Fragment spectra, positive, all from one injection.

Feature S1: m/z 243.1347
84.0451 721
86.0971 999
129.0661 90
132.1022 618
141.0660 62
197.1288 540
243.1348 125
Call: C11H19N2O4+; most likely C11H18N2O4 as [M+H]+. No structure assigned. Likely class: Carboxylic acids and derivatives. Confidence 0.83. Retention 3.0 min.
Possible structures for C11H18N2O4 [M+H]+ (probability): 3-(5-butan-2-yl-3,6-dioxopiperazin-2-yl)propanoic acid, CCC(C)C1NC(=O)C(CCC(=O)O)NC1=O, p=0.04; PyroglutamylIsoleucine, CCC(C)C(NC(=O)C1CCC(=O)N1)C(=O)O, p=0.04; Pyroglutamylleucine, CC(C)CC(NC(=O)C1CCC(=O)N1)C(=O)O, p=0.04; none of these, p=0.88
Peak assignments: 243.1348 C11H19N2O4+ precursor; 197.1288 C10H17N2O2+ loss of CH2O2; 141.0660 C6H9N2O2+; 132.1022 C6H14NO2+; 129.0661 C5H9N2O2+; 86.0971 C5H12N+; 84.0451 C4H6NO+

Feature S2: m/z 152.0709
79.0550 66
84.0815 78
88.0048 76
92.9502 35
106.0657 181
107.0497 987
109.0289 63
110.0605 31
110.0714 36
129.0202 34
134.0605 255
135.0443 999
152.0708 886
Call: Composition C8H10NO2+; not identified further. Confidence 1.00. Retention 1.0 min.
Peak assignments: 152.0708 C8H10NO2+ precursor; 135.0443 C8H7O2+ loss of NH3; 134.0605 C8H8NO+ loss of H2O; 109.0289 C6H5O2+ loss of C2H5N; 107.0497 C7H7O+ loss of CH3NO; 106.0657 C7H8N+ loss of CH2O2; 79.0550 C6H7+ loss of C2H3NO2

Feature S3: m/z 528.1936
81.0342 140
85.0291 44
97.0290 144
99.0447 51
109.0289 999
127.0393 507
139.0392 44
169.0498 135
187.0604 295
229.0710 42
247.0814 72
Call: C20H34NO15+; most likely C20H30O15 as [M+NH4]+. No structure assigned. Confidence 0.99. Retention 3.2 min.
Peak assignments: 247.0814 C10H15O7+; 229.0710 C10H13O6+; 187.0604 C8H11O5+; 169.0498 C8H9O4+; 139.0392 C7H7O3+; 127.0393 C6H7O3+; 109.0289 C6H5O2+; 99.0447 C5H7O2+; 97.0290 C5H5O2+; 85.0291 C4H5O2+; 81.0342 C5H5O+

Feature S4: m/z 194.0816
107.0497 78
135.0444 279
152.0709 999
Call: Composition C10H12NO3+; not identified further. Confidence 1.00. Retention 1.0 min.
Peak assignments: 152.0709 C8H10NO2+ loss of C2H2O; 135.0444 C8H7O2+ loss of C2H5NO; 107.0497 C7H7O+ loss of C3H5NO2

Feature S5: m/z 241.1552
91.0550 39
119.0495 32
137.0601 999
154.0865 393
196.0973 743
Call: C12H21N2O3+; most likely C12H17NO3 as [M+NH4]+. No structure assigned. Likely class: Phenols. Confidence 0.87. Retention 2.5 min.
Possible structures for C12H17NO3 [M+NH4]+ (probability): N-[2-(3,4-dihydroxyphenyl)ethyl]butanamide, CCCC(=O)NCCc1ccc(O)c(O)c1 (in silico), p=0.21; none of these, p=0.79
Peak assignments: 196.0973 C10H14NO3+ loss of C2H7N; 154.0865 C8H12NO2+ loss of C4H9NO; 137.0601 C8H9O2+

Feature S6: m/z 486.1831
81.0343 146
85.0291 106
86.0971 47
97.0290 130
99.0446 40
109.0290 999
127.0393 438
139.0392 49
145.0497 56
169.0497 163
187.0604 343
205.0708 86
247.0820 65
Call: C18H32NO14+; most likely C18H28O14 as [M+NH4]+. No structure assigned. Confidence 0.95. Retention 2.9 min.
Possible structures for C18H28O14 [M+NH4]+ (probability): CC(=O)OCC1OC(OC2(COC(C)=O)OC(CO)C(O)C2O)C(O)C(OC(C)=O)C1O, p=0.06; CC(=O)OCC1OC(CO)(OC2OC(CO)C(O)C(OC(C)=O)C2O)C(O)C1OC(C)=O, p=0.05; CC(=O)OCC1OC(OC2(CO)OC(COC(C)=O)C(OC(C)=O)C2O)C(O)C(O)C1O, p=0.04; none of these, p=0.85
Peak assignments: 247.0820 C10H15O7+; 205.0708 C8H13O6+; 187.0604 C8H11O5+; 169.0497 C8H9O4+; 145.0497 C6H9O4+; 139.0392 C7H7O3+; 127.0393 C6H7O3+; 109.0290 C6H5O2+; 99.0446 C5H7O2+; 97.0290 C5H5O2+; 85.0291 C4H5O2+; 81.0343 C5H5O+

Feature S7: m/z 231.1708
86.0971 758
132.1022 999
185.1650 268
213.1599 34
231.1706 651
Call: C11H23N2O3+; most likely C11H22N2O3 as [M+H]+. No structure assigned. Likely class: Carboxylic acids and derivatives. Confidence 0.99. Retention 1.7 min.
Possible structures for C11H22N2O3 [M+H]+ (probability): Valylleucine, CC(C)CC(NC(=O)C(N)C(C)C)C(=O)O, p=0.25; ValylIsoleucine, CCC(C)C(NC(=O)C(N)C(C)C)C(=O)O, p=0.17; none of these, p=0.58
Peak assignments: 231.1706 C11H23N2O3+ precursor; 185.1650 C10H21N2O+ loss of CH2O2; 132.1022 C6H14NO2+ loss of C5H9NO; 86.0971 C5H12N+

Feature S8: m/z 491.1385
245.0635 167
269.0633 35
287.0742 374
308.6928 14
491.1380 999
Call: C18H28NaO14+; most likely C18H28O14 as [M+Na]+. No structure assigned. Confidence 0.99. Retention 2.5 min.
Peak assignments: 491.1380 C18H28NaO14+ precursor; 287.0742 C10H16NaO8+; 245.0635 C8H14NaO7+

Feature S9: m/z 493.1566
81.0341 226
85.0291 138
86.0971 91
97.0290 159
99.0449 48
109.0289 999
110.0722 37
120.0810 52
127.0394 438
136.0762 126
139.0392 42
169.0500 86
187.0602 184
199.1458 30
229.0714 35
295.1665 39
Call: Composition C20H29O14+; not identified further. Confidence 0.97. Retention 3.1 min.
Possible structures (probability): CC(=O)OCC1OC(OC2C3COC(O3)C(OC(C)=O)C2OC(C)=O)C(O)C(O)C1OC(C)=O as [M+H]+, p=0.18; CC(=O)OCC1OC(OC2C3COC(O3)C(O)C2O)C(OC(C)=O)C(OC(C)=O)C1OC(C)=O as [M+H]+, p=0.12; CC(=O)OCC1OC(OC2C(COC(C)=O)OC(O)C(OC(C)=O)C2OC(C)=O)C(O)C(O)C1O as [M+H-H2O]+, p=0.04; CC(=O)OC1C(OC2C3COC(O3)C(OC(C)=O)C2OC(C)=O)OC(CO)C(O)C1OC(C)=O as [M+H]+, p=0.04; none of these, p=0.62
Peak assignments: 187.0602 C8H11O5+; 169.0500 C8H9O4+; 139.0392 C7H7O3+; 127.0394 C6H7O3+; 109.0289 C6H5O2+; 99.0449 C5H7O2+; 97.0290 C5H5O2+; 85.0291 C4H5O2+; 81.0341 C5H5O+

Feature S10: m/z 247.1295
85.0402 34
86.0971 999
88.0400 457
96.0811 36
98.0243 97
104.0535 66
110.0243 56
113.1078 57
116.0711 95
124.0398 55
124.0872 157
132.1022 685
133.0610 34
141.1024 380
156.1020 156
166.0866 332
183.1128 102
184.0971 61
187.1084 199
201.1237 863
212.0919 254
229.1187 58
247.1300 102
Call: Formula C10H18N2O5, ion [M+H]+. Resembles aspartylleucine (CC(C)CC(NC(=O)C(N)CC(=O)O)C(=O)O) but not peak for peak; possibly an isomer. Retention 1.1 min.
Peak assignments: 247.1300 C10H19N2O5+ precursor; 229.1187 C10H17N2O4+ loss of H2O; 212.0919 C10H14NO4+ loss of H2O + NH3; 201.1237 C9H17N2O3+ loss of CH2O2; 187.1084 C8H15N2O3+ loss of C2H4O2; 184.0971 C9H14NO3+ loss of CH5NO2; 183.1128 C9H15N2O2+ loss of CH2O2 + H2O; 166.0866 C9H12NO2+ loss of CH7NO3; 156.1020 C8H14NO2+ loss of C2H5NO3; 141.1024 C7H13N2O+; 132.1022 C6H14NO2+; 124.0398 C6H6NO2+; 116.0711 C5H10NO2+; 113.1078 C6H13N2+; 110.0243 C5H4NO2+; 98.0243 C4H4NO2+; 88.0400 C3H6NO2+; 86.0971 C5H12N+; 85.0402 C3H5N2O+

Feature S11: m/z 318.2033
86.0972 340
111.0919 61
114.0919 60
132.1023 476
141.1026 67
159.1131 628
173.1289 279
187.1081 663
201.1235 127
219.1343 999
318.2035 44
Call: C14H28N3O5+; most likely C14H27N3O5 as [M+H]+. No structure assigned. Likely class: Polypeptides. Confidence 1.00. Retention 2.7 min.
Peak assignments: 318.2035 C14H28N3O5+ precursor; 219.1343 C9H19N2O4+ loss of C5H9NO; 201.1235 C9H17N2O3+; 187.1081 C8H15N2O3+; 173.1289 C8H17N2O2+; 159.1131 C7H15N2O2+; 141.1026 C7H13N2O+; 132.1023 C6H14NO2+; 114.0919 C6H12NO+; 111.0919 C6H11N2+; 86.0972 C5H12N+

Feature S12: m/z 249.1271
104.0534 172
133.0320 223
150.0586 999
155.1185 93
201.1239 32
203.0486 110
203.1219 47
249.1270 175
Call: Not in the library, but it fragments like Met-C4:0 (CCCC(=O)NC(CCSC)C(=O)O) offset by +29.0265 = +CH3N. Likely C10H20N2O3S, observed as [M+H]+. Treat the relationship as a lead only. Retention 1.0 min.
Peak assignments: 249.1270 C10H21N2O3S+ precursor; 203.1219 C9H19N2OS+ loss of CH2O2; 201.1239 C9H17N2O3+ loss of CH4S; 155.1185 C8H15N2O+ loss of C2H6O2S; 150.0586 C5H12NO2S+ loss of C5H9NO; 133.0320 C5H9O2S+; 104.0534 C4H10NS+

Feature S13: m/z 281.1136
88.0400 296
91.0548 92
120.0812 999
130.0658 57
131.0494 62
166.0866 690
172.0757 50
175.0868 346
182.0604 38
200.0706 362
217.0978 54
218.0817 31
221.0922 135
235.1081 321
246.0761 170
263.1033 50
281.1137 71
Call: Level 2: Asp-Phe | C13H16N2O5 | [M+H]+ | NC(CC(=O)O)C(O)=NC(Cc1ccccc1)C(=O)O Regioisomers cannot be ruled out by MS2. Belongs to Carboxylic acids and derivatives. Retention 1.9 min.
Peak assignments: 281.1137 C13H17N2O5+ precursor; 263.1033 C13H15N2O4+ loss of H2O; 235.1081 C12H15N2O3+ loss of CH2O2; 221.0922 C11H13N2O3+ loss of C2H4O2; 218.0817 C12H12NO3+ loss of CH5NO2; 217.0978 C12H13N2O2+ loss of CH2O2 + H2O; 200.0706 C12H10NO2+ loss of CH7NO3; 182.0604 C12H8NO+ loss of CH9NO4; 175.0868 C10H11N2O+; 172.0757 C11H10NO+; 166.0866 C9H12NO2+; 131.0494 C9H7O+; 130.0658 C9H8N+; 120.0812 C8H10N+ phenylalanine immonium; 91.0548 C7H7+ benzyl/tropylium; 88.0400 C3H6NO2+

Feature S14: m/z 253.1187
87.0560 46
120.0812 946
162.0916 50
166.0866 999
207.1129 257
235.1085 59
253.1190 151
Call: Formula C12H16N2O4, ion [M+H]+. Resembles Ser-phe (NC(CO)C(=O)NC(Cc1ccccc1)C(=O)O) but not peak for peak; possibly an isomer. Retention 1.3 min.
Peak assignments: 253.1190 C12H17N2O4+ precursor; 235.1085 C12H15N2O3+ loss of H2O; 207.1129 C11H15N2O2+ loss of CH2O2; 166.0866 C9H12NO2+ loss of C3H5NO2; 162.0916 C10H12NO+ loss of C2H5NO3; 120.0812 C8H10N+; 87.0560 C3H7N2O+

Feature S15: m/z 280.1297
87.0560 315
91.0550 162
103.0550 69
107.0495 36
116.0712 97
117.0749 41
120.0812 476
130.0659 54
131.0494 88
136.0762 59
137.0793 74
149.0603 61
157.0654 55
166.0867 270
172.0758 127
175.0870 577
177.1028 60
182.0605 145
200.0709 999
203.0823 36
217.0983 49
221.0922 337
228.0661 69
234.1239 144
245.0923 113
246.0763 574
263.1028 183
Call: Level 2: asparaginyl-phenylalanine | C13H17N3O4 | [M+H]+ | NC(=O)CC(N)C(=O)NC(Cc1ccccc1)C(=O)O. Retention 1.4 min.
Peak assignments: 263.1028 C13H15N2O4+ loss of NH3; 245.0923 C13H13N2O3+ loss of H2O + NH3; 234.1239 C12H16N3O2+ loss of CH2O2; 221.0922 C11H13N2O3+ loss of C2H5NO; 217.0983 C12H13N2O2+ loss of CH5NO2; 203.0823 C11H11N2O2+ loss of C2H7NO2; 200.0709 C12H10NO2+ loss of CH8N2O2; 182.0605 C12H8NO+ loss of CH10N2O3; 177.1028 C10H13N2O+; 175.0870 C10H11N2O+; 172.0758 C11H10NO+; 166.0867 C9H12NO2+; 157.0654 C11H9O+; 149.0603 C9H9O2+; 131.0494 C9H7O+; 130.0659 C9H8N+; 120.0812 C8H10N+ phenylalanine immonium; 107.0495 C7H7O+; 103.0550 C8H7+; 91.0550 C7H7+ benzyl/tropylium; 87.0560 C3H7N2O+

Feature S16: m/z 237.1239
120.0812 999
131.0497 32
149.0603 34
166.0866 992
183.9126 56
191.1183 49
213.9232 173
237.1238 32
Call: C12H17N2O3+; most likely C12H16N2O3 as [M+H]+. No structure assigned. Confidence 0.99. Retention 1.5 min.
Possible structures for C12H16N2O3 [M+H]+ (probability): Ala-phe, CC(N)C(=O)NC(Cc1ccccc1)C(=O)O, p=0.30; none of these, p=0.70
Peak assignments: 237.1238 C12H17N2O3+ precursor; 191.1183 C11H15N2O+ loss of CH2O2; 166.0866 C9H12NO2+ loss of C3H5NO; 120.0812 C8H10N+

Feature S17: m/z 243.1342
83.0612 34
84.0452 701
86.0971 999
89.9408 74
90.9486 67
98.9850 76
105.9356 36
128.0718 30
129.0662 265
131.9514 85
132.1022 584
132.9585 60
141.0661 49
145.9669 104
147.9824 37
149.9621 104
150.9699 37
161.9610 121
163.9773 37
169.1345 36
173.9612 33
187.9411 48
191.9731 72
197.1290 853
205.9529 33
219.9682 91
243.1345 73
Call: Composition C11H19N2O4+; not identified further. Confidence 1.00. Retention 1.0 min.
Possible structures for C11H18N2O4 [M+H]+ (probability): Pyroglutamylleucine, CC(C)CC(NC(=O)C1CCC(=O)N1)C(=O)O, p=0.22; CC(C)CC1NC(=O)C(CCC(=O)O)NC1=O, p=0.06; PyroglutamylIsoleucine, CCC(C)C(NC(=O)C1CCC(=O)N1)C(=O)O, p=0.03; none of these, p=0.69
Peak assignments: 243.1345 C11H19N2O4+ precursor; 197.1290 C10H17N2O2+ loss of CH2O2; 141.0661 C6H9N2O2+; 132.1022 C6H14NO2+; 129.0662 C5H9N2O2+; 86.0971 C5H12N+; 84.0452 C4H6NO+

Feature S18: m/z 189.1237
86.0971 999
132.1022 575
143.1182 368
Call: C8H17N2O3+; most likely C8H16N2O3 as [M+H]+. No structure assigned. Likely class: Carboxylic acids and derivatives. Confidence 0.98. Retention 1.0 min.
Possible structures for C8H16N2O3 [M+H]+ (probability): Gly-Ile, CCC(C)C(NC(=O)CN)C(=O)O, p=0.16; Gly-Leu, CC(C)CC(NC(=O)CN)C(=O)O, p=0.12; none of these, p=0.72
Peak assignments: 143.1182 C7H15N2O+ loss of CH2O2; 132.1022 C6H14NO2+ loss of C2H3NO; 86.0971 C5H12N+

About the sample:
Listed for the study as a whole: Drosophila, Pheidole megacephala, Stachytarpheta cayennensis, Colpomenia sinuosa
Instrument: Q Exactive
Method: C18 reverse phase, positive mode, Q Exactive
Material: insect
Extract: methanol-water (4:1)
Latitude and longitude as deposited: 21.62 N, 158.02 W
Project: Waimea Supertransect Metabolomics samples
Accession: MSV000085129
